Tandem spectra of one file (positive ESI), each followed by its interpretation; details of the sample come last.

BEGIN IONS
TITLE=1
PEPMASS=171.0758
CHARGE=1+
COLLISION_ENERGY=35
55.0175 201 C3H3O+ (C4H8N2O2 lost)
55.0539 332 C4H7+ (C3H4N2O3 lost)
55.0553 90
69.0669 58
70.0647 235 C4H8N+ (C3H3NO3 lost)
70.0667 56
72.0440 999 C3H6NO+ (C4H5NO2 lost)
83.0851 127 C6H11+ (CN2O3 lost)
89.0705 402 C3H9N2O+ (C4H2O2 lost)
98.0595 142 C5H8NO+ (C2H3NO2 lost)
161.8597 47
END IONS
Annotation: The ion is C7H11N2O3+. Estimated probability 0.99. Eluted at 283 s.

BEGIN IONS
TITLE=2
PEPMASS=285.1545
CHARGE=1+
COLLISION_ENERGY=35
70.0647 570 C4H8N+
97.9346 75
98.0595 999 C5H8NO+ (C7H13N3O3 lost)
101.0592 77 C5H9O2+ (C7H12N4O2 lost)
126.0543 259 C6H8NO2+ (C6H13N3O2 lost)
143.0807 354 C6H11N2O2+ (C6H10N2O2 lost)
153.1319 92
154.0757 78
197.0916 104 C9H13N2O3+ (C3H8N2O lost)
END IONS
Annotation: The ion is C12H21N4O4+. Likely class: Carboxylic acids and derivatives. Estimated probability 0.99. Eluted at 283 s.
Ranked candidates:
- 0.11 piracetam, NC(=O)CN1CCCC1=O as [2M+H]+
- 0.03 CC(NC(=O)C(C)NC(=O)C1CCCN1C=O)C(N)=O as [M+H]+ (in silico)
- 0.86 other

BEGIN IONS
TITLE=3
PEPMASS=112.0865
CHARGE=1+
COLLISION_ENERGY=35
68.0491 69 C4H6N+ (CH4N2 lost)
70.0647 999 C4H8N+ (CH2N2 lost)
78.0334 83
95.0599 363 C5H7N2+ (NH3 lost)
96.0439 281
112.0863 959 C5H10N3+ (precursor)
END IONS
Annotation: Ion C5H10N3+, likely [M+H]+ of C5H9N3; structure open. Estimated probability 0.73. Eluted at 283 s.
Ranked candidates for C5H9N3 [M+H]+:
- 0.29 2,5-dihydropyrrole-1-carboximidamide, N=C(N)N1CC=CC1
- 0.06 5-imino-3,4-dihydro-2H-pyridin-6-amine, N=C1CCCN=C1N
- 0.65 other

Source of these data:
Organism: Homo sapiens
Mass spectrometer: Obitrap ID-X Tribrid
Sample metadata: method: HILIC, positive ESI, metabolomics; time: 2-10 days (fresh, pre-placement); material: tibial bone; decomposition stage: Fresh; clinical group: deceased body donor
Data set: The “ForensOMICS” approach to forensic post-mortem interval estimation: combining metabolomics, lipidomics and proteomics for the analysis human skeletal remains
